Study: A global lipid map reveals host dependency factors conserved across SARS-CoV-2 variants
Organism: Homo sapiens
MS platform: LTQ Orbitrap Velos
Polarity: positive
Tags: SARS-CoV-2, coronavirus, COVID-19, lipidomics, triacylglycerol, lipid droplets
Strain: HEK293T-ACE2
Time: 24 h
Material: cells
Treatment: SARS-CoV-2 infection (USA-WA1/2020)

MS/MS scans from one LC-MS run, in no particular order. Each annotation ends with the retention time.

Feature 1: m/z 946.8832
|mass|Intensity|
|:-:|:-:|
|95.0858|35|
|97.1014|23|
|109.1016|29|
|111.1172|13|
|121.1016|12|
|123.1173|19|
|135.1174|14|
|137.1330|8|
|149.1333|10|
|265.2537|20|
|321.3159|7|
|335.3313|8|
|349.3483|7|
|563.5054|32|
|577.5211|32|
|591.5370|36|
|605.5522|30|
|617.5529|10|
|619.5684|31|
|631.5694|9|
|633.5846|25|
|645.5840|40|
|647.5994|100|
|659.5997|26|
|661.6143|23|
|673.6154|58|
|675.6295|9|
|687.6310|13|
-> Level 3: TG 57:2 | C60H112O6 | [M+NH4]+. Retention time: 1754 s.
Assigned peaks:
687.6310: C45H83O4+
675.6295: C44H83O4+
673.6154: C44H81O4+
661.6143: C43H81O4+
659.5997: C43H79O4+
647.5994: C42H79O4+
645.5840: C42H77O4+
633.5846: C41H77O4+
631.5694: C41H75O4+
619.5684: C40H75O4+
617.5529: C40H73O4+
605.5522: C39H73O4+
591.5370: C38H71O4+
577.5211: C37H69O4+
563.5054: C36H67O4+
349.3483: C24H45O+
335.3313: C23H43O+
321.3159: C22H41O+
265.2537: C18H33O+
149.1333: C11H17+
137.1330: C10H17+
135.1174: C10H15+
123.1173: C9H15+
121.1016: C9H13+
111.1172: C8H15+
109.1016: C8H13+
97.1014: C7H13+
95.0858: C7H11+

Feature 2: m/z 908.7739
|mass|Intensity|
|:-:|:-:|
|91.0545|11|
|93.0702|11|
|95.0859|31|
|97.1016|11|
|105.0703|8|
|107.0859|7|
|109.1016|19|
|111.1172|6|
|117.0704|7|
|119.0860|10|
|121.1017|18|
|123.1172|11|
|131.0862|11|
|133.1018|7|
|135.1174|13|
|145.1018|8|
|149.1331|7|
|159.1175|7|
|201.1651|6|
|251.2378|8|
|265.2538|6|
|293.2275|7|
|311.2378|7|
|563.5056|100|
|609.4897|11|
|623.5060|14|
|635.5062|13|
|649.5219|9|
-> Lipid: TG 55:7 (C58H98O6, [M+NH4]+). Retention time: 1635 s.
Assigned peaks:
649.5219: C43H69O4+
635.5062: C42H67O4+
623.5060: C41H67O4+
609.4897: C40H65O4+
563.5056: C36H67O4+
311.2378: C22H31O+
293.2275: C22H29+
265.2538: C18H33O+
251.2378: C17H31O+
201.1651: C15H21+
159.1175: C12H15+
149.1331: C11H17+
145.1018: C11H13+
135.1174: C10H15+
133.1018: C10H13+
131.0862: C10H11+
123.1172: C9H15+
121.1017: C9H13+
119.0860: C9H11+
117.0704: C9H9+
111.1172: C8H15+
109.1016: C8H13+
107.0859: C8H11+
105.0703: C8H9+
97.1016: C7H13+
95.0859: C7H11+
93.0702: C7H9+
91.0545: C7H7+

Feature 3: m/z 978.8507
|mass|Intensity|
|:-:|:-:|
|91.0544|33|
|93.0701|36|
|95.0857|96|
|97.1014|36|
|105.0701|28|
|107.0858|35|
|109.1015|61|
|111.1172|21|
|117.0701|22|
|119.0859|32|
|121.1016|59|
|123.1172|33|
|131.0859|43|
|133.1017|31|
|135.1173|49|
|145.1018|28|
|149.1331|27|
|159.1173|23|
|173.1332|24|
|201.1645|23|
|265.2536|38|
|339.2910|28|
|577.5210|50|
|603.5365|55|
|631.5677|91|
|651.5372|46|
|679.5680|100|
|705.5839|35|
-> [M+NH4]+ of TG 60:7, C63H108O6 (rule-based lipid annotation). Only the total of carbons and double bonds is known. Retention time: 1686 s.
Assigned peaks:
705.5839: C47H77O4+
679.5680: C45H75O4+
651.5372: C43H71O4+
631.5677: C41H75O4+
603.5365: C39H71O4+
577.5210: C37H69O4+
339.2910: C21H39O3+
265.2536: C18H33O+
201.1645: C15H21+
173.1332: C13H17+
159.1173: C12H15+
149.1331: C11H17+
145.1018: C11H13+
135.1173: C10H15+
133.1017: C10H13+
131.0859: C10H11+
123.1172: C9H15+
121.1016: C9H13+
119.0859: C9H11+
117.0701: C9H9+
111.1172: C8H15+
109.1015: C8H13+
107.0858: C8H11+
105.0701: C8H9+
97.1014: C7H13+
95.0857: C7H11+
93.0701: C7H9+
91.0544: C7H7+

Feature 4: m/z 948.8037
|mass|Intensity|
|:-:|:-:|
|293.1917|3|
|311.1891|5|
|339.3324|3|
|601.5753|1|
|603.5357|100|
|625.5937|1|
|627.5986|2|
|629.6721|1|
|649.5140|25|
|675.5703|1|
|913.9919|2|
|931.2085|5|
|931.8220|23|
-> Likely formula C61H102O6 ([M+NH4]+, ion C61H106NO6+). Class: Glycerolipids. Confidence 0.96. Retention time: 1651 s.
Assigned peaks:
603.5357: C39H71O4+

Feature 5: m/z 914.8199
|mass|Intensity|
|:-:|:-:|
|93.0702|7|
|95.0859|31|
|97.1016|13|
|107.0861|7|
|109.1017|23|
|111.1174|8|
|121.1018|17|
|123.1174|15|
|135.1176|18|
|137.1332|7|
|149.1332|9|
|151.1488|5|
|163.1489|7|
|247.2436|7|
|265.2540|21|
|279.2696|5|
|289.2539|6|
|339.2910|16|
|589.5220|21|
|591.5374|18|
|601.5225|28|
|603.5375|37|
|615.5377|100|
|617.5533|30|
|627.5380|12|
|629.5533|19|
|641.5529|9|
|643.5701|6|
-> Lipid: TG 55:4 (C58H104O6, [M+NH4]+). Only the total of carbons and double bonds is known. Retention time: 1684 s.
Assigned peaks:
643.5701: C42H75O4+
641.5529: C42H73O4+
629.5533: C41H73O4+
627.5380: C41H71O4+
617.5533: C40H73O4+
615.5377: C40H71O4+
603.5375: C39H71O4+
601.5225: C39H69O4+
591.5374: C38H71O4+
589.5220: C38H69O4+
339.2910: C21H39O3+
289.2539: C20H33O+
279.2696: C19H35O+
265.2540: C18H33O+
247.2436: C18H31+
163.1489: C12H19+
151.1488: C11H19+
149.1332: C11H17+
137.1332: C10H17+
135.1176: C10H15+
123.1174: C9H15+
121.1018: C9H13+
111.1174: C8H15+
109.1017: C8H13+
107.0861: C8H11+
97.1016: C7H13+
95.0859: C7H11+
93.0702: C7H9+

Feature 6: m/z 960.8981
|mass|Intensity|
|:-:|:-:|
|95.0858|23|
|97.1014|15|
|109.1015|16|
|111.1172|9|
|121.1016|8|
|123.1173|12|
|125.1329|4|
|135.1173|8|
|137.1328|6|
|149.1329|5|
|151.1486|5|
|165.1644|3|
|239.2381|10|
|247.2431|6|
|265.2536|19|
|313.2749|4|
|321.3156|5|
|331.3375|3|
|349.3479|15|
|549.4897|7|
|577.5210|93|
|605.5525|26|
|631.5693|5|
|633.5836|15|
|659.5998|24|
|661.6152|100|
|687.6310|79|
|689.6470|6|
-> Lipid: TG 58:2 (C61H114O6, [M+NH4]+). Sum composition; the individual chains are not resolved. Retention time: 1766 s.
Assigned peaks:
689.6470: C45H85O4+
687.6310: C45H83O4+
661.6152: C43H81O4+
659.5998: C43H79O4+
633.5836: C41H77O4+
631.5693: C41H75O4+
605.5525: C39H73O4+
577.5210: C37H69O4+
549.4897: C35H65O4+
349.3479: C24H45O+
321.3156: C22H41O+
265.2536: C18H33O+
247.2431: C18H31+
239.2381: C16H31O+
151.1486: C11H19+
149.1329: C11H17+
137.1328: C10H17+
135.1173: C10H15+
123.1173: C9H15+
121.1016: C9H13+
111.1172: C8H15+
109.1015: C8H13+
97.1014: C7H13+
95.0858: C7H11+

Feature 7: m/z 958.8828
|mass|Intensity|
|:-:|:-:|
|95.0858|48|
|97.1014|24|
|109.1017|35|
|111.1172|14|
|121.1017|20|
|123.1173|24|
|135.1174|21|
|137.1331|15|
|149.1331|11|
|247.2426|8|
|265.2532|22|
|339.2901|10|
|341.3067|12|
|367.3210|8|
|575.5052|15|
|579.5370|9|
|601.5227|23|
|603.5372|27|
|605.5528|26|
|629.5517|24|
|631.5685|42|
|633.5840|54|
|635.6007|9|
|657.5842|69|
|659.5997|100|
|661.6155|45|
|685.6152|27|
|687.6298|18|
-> [M+NH4]+ of TG 58:3, C61H112O6 (rule-based lipid annotation). Retention time: 1750 s.
Assigned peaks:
687.6298: C45H83O4+
685.6152: C45H81O4+
661.6155: C43H81O4+
659.5997: C43H79O4+
657.5842: C43H77O4+
635.6007: C41H79O4+
633.5840: C41H77O4+
631.5685: C41H75O4+
629.5517: C41H73O4+
605.5528: C39H73O4+
603.5372: C39H71O4+
601.5227: C39H69O4+
579.5370: C37H71O4+
575.5052: C37H67O4+
367.3210: C23H43O3+
341.3067: C21H41O3+
339.2901: C21H39O3+
265.2532: C18H33O+
247.2426: C18H31+
149.1331: C11H17+
137.1331: C10H17+
135.1174: C10H15+
123.1173: C9H15+
121.1017: C9H13+
111.1172: C8H15+
109.1017: C8H13+
97.1014: C7H13+
95.0858: C7H11+

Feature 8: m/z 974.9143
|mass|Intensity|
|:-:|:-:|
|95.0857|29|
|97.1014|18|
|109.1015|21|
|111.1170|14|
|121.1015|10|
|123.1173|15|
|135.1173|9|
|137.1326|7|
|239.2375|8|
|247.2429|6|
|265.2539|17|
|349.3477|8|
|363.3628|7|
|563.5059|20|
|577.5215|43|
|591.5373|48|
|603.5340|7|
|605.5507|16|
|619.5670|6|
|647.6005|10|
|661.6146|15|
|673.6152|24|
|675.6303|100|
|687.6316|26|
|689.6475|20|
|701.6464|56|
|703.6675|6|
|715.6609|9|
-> Level 3: TG 59:2 | C62H116O6 | [M+NH4]+. Retention time: 1780 s.
Assigned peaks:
715.6609: C47H87O4+
701.6464: C46H85O4+
689.6475: C45H85O4+
687.6316: C45H83O4+
675.6303: C44H83O4+
673.6152: C44H81O4+
661.6146: C43H81O4+
647.6005: C42H79O4+
619.5670: C40H75O4+
605.5507: C39H73O4+
591.5373: C38H71O4+
577.5215: C37H69O4+
563.5059: C36H67O4+
363.3628: C25H47O+
349.3477: C24H45O+
265.2539: C18H33O+
247.2429: C18H31+
239.2375: C16H31O+
137.1326: C10H17+
135.1173: C10H15+
123.1173: C9H15+
121.1015: C9H13+
111.1170: C8H15+
109.1015: C8H13+
97.1014: C7H13+
95.0857: C7H11+

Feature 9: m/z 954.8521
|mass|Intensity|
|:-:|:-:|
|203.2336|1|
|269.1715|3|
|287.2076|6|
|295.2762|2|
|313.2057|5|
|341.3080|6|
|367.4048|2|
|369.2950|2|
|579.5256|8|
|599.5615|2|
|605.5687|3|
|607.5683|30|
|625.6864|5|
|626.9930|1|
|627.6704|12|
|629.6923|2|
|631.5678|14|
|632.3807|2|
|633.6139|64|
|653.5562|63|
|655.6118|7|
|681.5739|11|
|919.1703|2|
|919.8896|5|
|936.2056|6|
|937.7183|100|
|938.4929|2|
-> triacylglycerol; TG 58:5; C61H108O6; [M+NH4]+. Only the total of carbons and double bonds is known. Retention time: 1711 s.
Assigned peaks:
681.5739: C44H75NO4+•
631.5678: C41H75O4+
607.5683: C39H75O4+

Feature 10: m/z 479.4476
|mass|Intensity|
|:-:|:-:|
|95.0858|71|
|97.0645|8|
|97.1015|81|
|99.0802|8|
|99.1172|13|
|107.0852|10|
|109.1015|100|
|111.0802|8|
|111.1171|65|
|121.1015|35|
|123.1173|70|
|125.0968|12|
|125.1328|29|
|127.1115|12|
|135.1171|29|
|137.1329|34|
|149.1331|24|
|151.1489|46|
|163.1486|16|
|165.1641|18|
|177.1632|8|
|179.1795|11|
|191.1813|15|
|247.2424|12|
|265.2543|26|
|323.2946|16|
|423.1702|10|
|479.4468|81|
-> Ion formula probably C31H59O3+. Confidence 0.77. Retention time: 1655 s.
Assigned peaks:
479.4468: C31H59O3+ precursor
323.2946: C21H39O2+
265.2543: C18H33O+
247.2424: C18H31+
179.1795: C13H23+
165.1641: C12H21+
163.1486: C12H19+
151.1489: C11H19+
149.1331: C11H17+
137.1329: C10H17+
135.1171: C10H15+
127.1115: C8H15O+
125.1328: C9H17+
125.0968: C8H13O+
123.1173: C9H15+
121.1015: C9H13+
111.1171: C8H15+
111.0802: C7H11O+
109.1015: C8H13+
107.0852: C8H11+
99.1172: C7H15+
99.0802: C6H11O+
97.1015: C7H13+
97.0645: C6H9O+
95.0858: C7H11+

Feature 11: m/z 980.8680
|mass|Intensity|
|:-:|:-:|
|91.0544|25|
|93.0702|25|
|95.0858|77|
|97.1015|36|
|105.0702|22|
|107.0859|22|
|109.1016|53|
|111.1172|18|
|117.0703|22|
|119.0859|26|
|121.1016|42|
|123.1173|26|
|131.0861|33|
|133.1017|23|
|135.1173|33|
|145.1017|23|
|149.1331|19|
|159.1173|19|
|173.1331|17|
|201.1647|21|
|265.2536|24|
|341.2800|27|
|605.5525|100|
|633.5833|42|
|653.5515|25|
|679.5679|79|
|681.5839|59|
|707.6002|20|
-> Lipid: TG 60:6 (C63H110O6, [M+NH4]+). Sum composition; the individual chains are not resolved. Retention time: 1708 s.
Assigned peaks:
707.6002: C47H79O4+
681.5839: C45H77O4+
679.5679: C45H75O4+
653.5515: C43H73O4+
633.5833: C41H77O4+
605.5525: C39H73O4+
265.2536: C18H33O+
201.1647: C15H21+
173.1331: C13H17+
159.1173: C12H15+
149.1331: C11H17+
145.1017: C11H13+
135.1173: C10H15+
133.1017: C10H13+
131.0861: C10H11+
123.1173: C9H15+
121.1016: C9H13+
119.0859: C9H11+
117.0703: C9H9+
111.1172: C8H15+
109.1016: C8H13+
107.0859: C8H11+
105.0702: C8H9+
97.1015: C7H13+
95.0858: C7H11+
93.0702: C7H9+
91.0544: C7H7+

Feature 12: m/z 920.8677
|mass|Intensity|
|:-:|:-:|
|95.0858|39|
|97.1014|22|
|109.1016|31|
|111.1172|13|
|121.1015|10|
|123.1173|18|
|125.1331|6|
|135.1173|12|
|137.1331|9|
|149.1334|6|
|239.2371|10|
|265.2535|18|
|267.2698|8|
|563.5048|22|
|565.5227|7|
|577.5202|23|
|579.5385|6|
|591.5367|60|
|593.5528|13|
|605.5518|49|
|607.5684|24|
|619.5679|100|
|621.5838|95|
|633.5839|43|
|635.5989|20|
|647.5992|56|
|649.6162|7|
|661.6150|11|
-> Lipid: TG 55:1 (C58H110O6, [M+NH4]+). Sum composition; the individual chains are not resolved. Retention time: 1760 s.
Assigned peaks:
661.6150: C43H81O4+
649.6162: C42H81O4+
647.5992: C42H79O4+
635.5989: C41H79O4+
633.5839: C41H77O4+
621.5838: C40H77O4+
619.5679: C40H75O4+
607.5684: C39H75O4+
605.5518: C39H73O4+
593.5528: C38H73O4+
591.5367: C38H71O4+
579.5385: C37H71O4+
577.5202: C37H69O4+
565.5227: C36H69O4+
563.5048: C36H67O4+
267.2698: C18H35O+
265.2535: C18H33O+
239.2371: C16H31O+
149.1334: C11H17+
137.1331: C10H17+
135.1173: C10H15+
125.1331: C9H17+
123.1173: C9H15+
121.1015: C9H13+
111.1172: C8H15+
109.1016: C8H13+
97.1014: C7H13+
95.0858: C7H11+

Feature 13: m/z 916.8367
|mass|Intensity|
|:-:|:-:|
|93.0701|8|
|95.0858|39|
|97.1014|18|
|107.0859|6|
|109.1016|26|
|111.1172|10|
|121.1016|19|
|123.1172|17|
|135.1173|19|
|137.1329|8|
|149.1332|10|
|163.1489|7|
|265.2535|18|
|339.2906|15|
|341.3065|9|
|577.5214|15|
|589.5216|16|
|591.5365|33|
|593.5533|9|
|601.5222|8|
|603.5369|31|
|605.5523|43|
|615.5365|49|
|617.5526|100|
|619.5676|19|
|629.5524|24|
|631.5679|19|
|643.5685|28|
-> Level 3: TG 55:3 | C58H106O6 | [M+NH4]+. Sum composition; the individual chains are not resolved. Retention time: 1711 s.
Assigned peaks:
643.5685: C42H75O4+
631.5679: C41H75O4+
629.5524: C41H73O4+
619.5676: C40H75O4+
617.5526: C40H73O4+
615.5365: C40H71O4+
605.5523: C39H73O4+
603.5369: C39H71O4+
601.5222: C39H69O4+
593.5533: C38H73O4+
591.5365: C38H71O4+
589.5216: C38H69O4+
577.5214: C37H69O4+
341.3065: C21H41O3+
339.2906: C21H39O3+
265.2535: C18H33O+
163.1489: C12H19+
149.1332: C11H17+
137.1329: C10H17+
135.1173: C10H15+
123.1172: C9H15+
121.1016: C9H13+
111.1172: C8H15+
109.1016: C8H13+
107.0859: C8H11+
97.1014: C7H13+
95.0858: C7H11+
93.0701: C7H9+

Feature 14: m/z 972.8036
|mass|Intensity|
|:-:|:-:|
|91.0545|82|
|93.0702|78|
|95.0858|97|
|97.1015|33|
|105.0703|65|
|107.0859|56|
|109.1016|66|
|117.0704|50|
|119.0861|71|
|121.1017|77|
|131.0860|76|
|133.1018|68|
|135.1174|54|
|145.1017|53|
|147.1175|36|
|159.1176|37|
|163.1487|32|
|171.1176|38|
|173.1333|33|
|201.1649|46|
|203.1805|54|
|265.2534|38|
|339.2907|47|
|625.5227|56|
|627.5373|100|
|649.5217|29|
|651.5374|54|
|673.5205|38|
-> [M+NH4]+ of TG 60:10, C63H102O6 (rule-based lipid annotation). Only the total of carbons and double bonds is known. Retention time: 1627 s.
Assigned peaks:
673.5205: C45H69O4+
651.5374: C43H71O4+
649.5217: C43H69O4+
627.5373: C41H71O4+
625.5227: C41H69O4+
339.2907: C21H39O3+
265.2534: C18H33O+
203.1805: C15H23+
201.1649: C15H21+
173.1333: C13H17+
171.1176: C13H15+
163.1487: C12H19+
159.1176: C12H15+
147.1175: C11H15+
145.1017: C11H13+
135.1174: C10H15+
133.1018: C10H13+
131.0860: C10H11+
121.1017: C9H13+
119.0861: C9H11+
117.0704: C9H9+
109.1016: C8H13+
107.0859: C8H11+
105.0703: C8H9+
97.1015: C7H13+
95.0858: C7H11+
93.0702: C7H9+
91.0545: C7H7+

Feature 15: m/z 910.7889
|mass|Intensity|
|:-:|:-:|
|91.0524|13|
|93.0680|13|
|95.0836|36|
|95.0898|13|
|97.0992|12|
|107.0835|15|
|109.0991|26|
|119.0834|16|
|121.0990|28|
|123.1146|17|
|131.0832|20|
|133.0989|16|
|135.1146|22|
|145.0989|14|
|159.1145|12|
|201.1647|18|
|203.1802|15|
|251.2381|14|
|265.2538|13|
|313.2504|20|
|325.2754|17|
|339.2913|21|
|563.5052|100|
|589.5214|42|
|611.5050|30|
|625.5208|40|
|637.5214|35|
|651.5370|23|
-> [M+NH4]+ of TG 55:6, C58H100O6 (rule-based lipid annotation). Sum composition; the individual chains are not resolved. Retention time: 1646 s.
Assigned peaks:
651.5370: C43H71O4+
637.5214: C42H69O4+
625.5208: C41H69O4+
611.5050: C40H67O4+
589.5214: C38H69O4+
563.5052: C36H67O4+
339.2913: C21H39O3+
325.2754: C20H37O3+
265.2538: C18H33O+
251.2381: C17H31O+
203.1802: C15H23+
201.1647: C15H21+

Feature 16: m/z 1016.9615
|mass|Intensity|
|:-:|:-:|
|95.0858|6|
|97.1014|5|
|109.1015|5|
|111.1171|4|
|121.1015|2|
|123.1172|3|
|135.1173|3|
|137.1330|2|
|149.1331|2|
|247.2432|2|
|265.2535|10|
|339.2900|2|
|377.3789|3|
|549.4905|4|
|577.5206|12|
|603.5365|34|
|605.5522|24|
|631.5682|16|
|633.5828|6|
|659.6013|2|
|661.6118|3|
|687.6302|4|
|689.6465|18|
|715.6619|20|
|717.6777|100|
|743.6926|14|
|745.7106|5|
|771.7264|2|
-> Level 3: TG 62:2 | C65H122O6 | [M+NH4]+. Retention time: 1824 s.
Assigned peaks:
745.7106: C49H93O4+
743.6926: C49H91O4+
717.6777: C47H89O4+
715.6619: C47H87O4+
689.6465: C45H85O4+
633.5828: C41H77O4+
631.5682: C41H75O4+
605.5522: C39H73O4+
603.5365: C39H71O4+
577.5206: C37H69O4+
265.2535: C18H33O+
109.1015: C8H13+
97.1014: C7H13+
95.0858: C7H11+
